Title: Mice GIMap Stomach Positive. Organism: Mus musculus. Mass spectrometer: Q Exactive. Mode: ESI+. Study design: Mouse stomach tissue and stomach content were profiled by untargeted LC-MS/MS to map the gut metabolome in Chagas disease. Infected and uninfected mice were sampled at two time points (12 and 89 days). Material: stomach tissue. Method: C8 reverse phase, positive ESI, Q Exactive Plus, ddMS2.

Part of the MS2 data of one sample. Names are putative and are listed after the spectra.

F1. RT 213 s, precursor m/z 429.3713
[55.0545:5 [C4H7+]|57.0701:6 [C4H9+]|69.0699:10 [C5H9+]|81.0698:21 [C6H9+]|93.0698:6 [C7H9+]|95.0854:18 [C7H11+]|107.0853:7 [C8H11+]|109.1010:7 [C8H13+]|145.1006:5 [C11H13+]|157.1011:5 [C12H13+]|159.1167:6 [C12H15+]|175.1116:6 [C12H15O+]|411.3628:8 [C29H47O+ loss of H2O]|429.3718:100 [C29H49O2+ (precursor)]]
F2. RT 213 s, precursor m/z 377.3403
[53.0024:1|55.0544:1|57.0701:37 [C4H9+]|69.0699:1|71.0855:20 [C5H11+]|85.1011:9 [C6H13+]|111.0439:15 [C6H7O2+]|124.0517:2|125.0553:1|377.3407:100 [C25H45O2+ (precursor)]]
F3. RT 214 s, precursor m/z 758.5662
[59.0493:5 [C3H7O+]|60.0809:6 [C3H10N+]|71.0729:4|86.0963:33 [C5H12N+]|98.9840:4|104.1068:2|124.9996:23 [C2H6O4P+]|184.0731:100 [C5H15NO4P+]]
F4. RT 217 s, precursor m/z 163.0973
[54.0341:45 [C3H4N+]|69.0334:10|81.0447:37 [C4H5N2+ loss of C4H6N2]|82.0524:27|87.0074:9|95.0603:15 [C5H7N2+ loss of C3H4N2]|99.0438:11|122.0712:67 [C6H8N3+ loss of C2H3N]|123.0790:27 [C6H9N3+•]|127.0392:10|136.0868:23 [C7H10N3+ loss of HCN]|140.0817:14|145.0494:33|163.0977:100 [C8H11N4+ (precursor)]]
F5. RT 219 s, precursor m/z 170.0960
[65.0387:1 [C5H5+]|83.0602:1|84.0442:1|92.0494:17 [C6H6N+ loss of C6H6]|93.0572:24 [C6H7N+•]|98.0710:1|110.0597:1|124.0762:1|124.0865:1|133.0756:1|134.0599:2|152.0708:5|153.0698:2 [C12H9+ loss of NH3]|170.0961:100 [C12H12N+ (precursor)]]
F6. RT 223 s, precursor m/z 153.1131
[68.0495:10 [C4H6N+ loss of C3H7N3]|69.0447:10 [C3H5N2+ loss of C4H8N2]|70.0651:32 [C4H8N+ loss of C3H5N3]|85.0759:14 [C4H9N2+ loss of C3H4N2]|89.0018:29|95.0603:24 [C5H7N2+ loss of C2H6N2]|110.0712:27 [C5H8N3+ loss of C2H5N]|111.0795:12|111.0915:30 [C6H11N2+ loss of CH2N2]|112.0178:42|112.0868:87 [C5H10N3+ loss of C2H3N]|117.9593:14|136.0867:24 [C7H10N3+ loss of NH3]|153.1131:100 [C7H13N4+ (precursor)]]
F7. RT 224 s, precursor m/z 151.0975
[68.0495:18 [C4H6N+ loss of C3H5N3]|69.0447:12 [C3H5N2+ loss of C4H6N2]|82.0650:8 [C5H8N+ loss of C2H3N3]|83.0603:11 [C4H7N2+ loss of C3H4N2]|86.9926:6|100.0242:11|109.0759:12 [C6H9N2+ loss of CH2N2]|110.0348:13|110.0711:54 [C5H8N3+ loss of C2H3N]|111.0789:98|124.0868:18 [C6H10N3+ loss of HCN]|128.0190:18|134.0712:13 [C7H8N3+ loss of NH3]|151.0974:100 [C7H11N4+ (precursor)]]
F8. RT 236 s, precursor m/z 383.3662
[67.0543:21 [C5H7+]|69.0699:16 [C5H9+]|81.0698:48 [C6H9+]|93.0698:20 [C7H9+]|95.0854:45 [C7H11+]|105.0698:24 [C8H9+]|107.0855:19 [C8H11+]|109.1011:32 [C8H13+]|119.0854:19 [C9H11+]|133.1010:17 [C10H13+]|135.1167:28 [C10H15+]|147.1167:47 [C11H15+]|161.1322:32 [C12H17+]|383.3671:100 [C28H47+ (precursor)]]
F9. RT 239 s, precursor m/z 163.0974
[54.0341:54 [C3H4N+]|81.0446:43 [C4H5N2+ loss of C4H6N2]|82.0524:31|95.0602:16 [C5H7N2+ loss of C3H4N2]|97.0758:5 [C5H9N2+ loss of C3H2N2]|120.0554:7 [C6H6N3+ loss of C2H5N]|121.0758:7 [C7H9N2+ loss of CH2N2]|122.0711:80 [C6H8N3+ loss of C2H3N]|123.0789:26 [C6H9N3+•]|136.0868:24 [C7H10N3+ loss of HCN]|140.0816:16|145.0491:5|146.0708:6 [C8H8N3+ loss of NH3]|163.0976:100 [C8H11N4+ (precursor)]]
F10. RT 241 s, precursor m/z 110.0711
[56.0497:1 [C3H6N+ loss of C2H2N2]|68.0495:8 [C4H6N+ loss of CH2N2]|69.0447:15 [C3H5N2+ loss of C2H3N]|72.9370:1|77.9986:2|82.0650:1|83.0603:5 [C4H7N2+ loss of HCN]|87.0039:10|93.0447:3 [C5H5N2+ loss of NH3]|96.0090:1|110.0711:100 [C5H8N3+ (precursor)]]
F11. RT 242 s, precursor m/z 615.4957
[55.0545:33 [C4H7+]|59.0494:30 [C3H7O+]|67.0543:76 [C5H7+]|69.0699:31 [C5H9+]|79.0542:42 [C6H7+]|81.0698:86 [C6H9+]|93.0698:60 [C7H9+]|95.0854:72 [C7H11+]|105.0698:32 [C8H9+]|107.0855:38 [C8H11+]|109.1010:36 [C8H13+]|119.0855:34 [C9H11+]|121.1011:35 [C9H13+]|615.4966:100 [C39H67O5+ (precursor)]]
F12. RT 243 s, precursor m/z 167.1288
[56.0497:20 [C3H6N+]|59.0606:29 [C2H7N2+]|68.0495:21 [C4H6N+ loss of C4H9N3]|70.0651:19 [C4H8N+ loss of C4H7N3]|82.0650:20 [C5H8N+ loss of C3H7N3]|84.9596:75|85.0759:20 [C4H9N2+ loss of C4H6N2]|109.0760:54 [C6H9N2+ loss of C2H6N2]|111.0915:23 [C6H11N2+ loss of C2H4N2]|124.0868:24 [C6H10N3+ loss of C2H5N]|125.0821:100 [C5H9N4+ loss of C3H6]|126.1024:22 [C6H12N3+ loss of C2H3N]|150.1024:53 [C8H12N3+ loss of NH3]|167.1290:84 [C8H15N4+ (precursor)]]

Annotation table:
F1 (429.3713): C29H49O2+; most likely C29H48O2 as [M+H]+. No structure assigned. Class: Steroids and steroid derivatives.
Possible structures for C29H48O2 [M+H]+ (probability): CCC(CCC(C)C1CCC2C3C(=O)C=C4CC(O)CCC4(C)C3CCC12C)C(C)C 0.46; Stigmastane-3,6-dione, CCC(CCC(C)C1CCC2C3CC(=O)C4CC(=O)CCC4(C)C3CCC12C)C(C)C 0.08; CCC(CCC(C)C1CCC2C3C(C=O)=C4CC(O)CCC4(C)C3CCC12C)C(C)C 0.04; CCC(CCC(C)C1CCC2C3C(=O)C(=O)C4CCCCC4(C)C3CCC12C)C(C)C 0.03; something else 0.39
F2 (377.3403): Ion formula C25H45O2+; adduct and structure open. Class: Phenols.
F3 (758.5662): PC 34:2, C42H80NO8P, [M+H]+; phosphatidylcholine by its class-specific fragments.
F4 (163.0973): The ion is best explained as C8H11N4+.
F5 (170.0960): Ion formula C12H12N+; adduct and structure open. Class: Benzene and substituted derivatives.
F6 (153.1131): Ion formula C7H13N4+; adduct and structure open.
F7 (151.0975): Ion formula C7H11N4+; adduct and structure open.
F8 (383.3662): Ion formula C28H47+; adduct and structure open. Class: Steroids and steroid derivatives.
F9 (163.0974): Ion formula C8H11N4+; adduct and structure open.
F10 (110.0711): Ion formula C5H8N3+; adduct and structure open.
F11 (615.4957): C39H67O5+; most likely C39H66O5 as [M+H]+. No structure assigned. Class: Glycerolipids.
F12 (167.1288): Ion formula C8H15N4+; adduct and structure open.
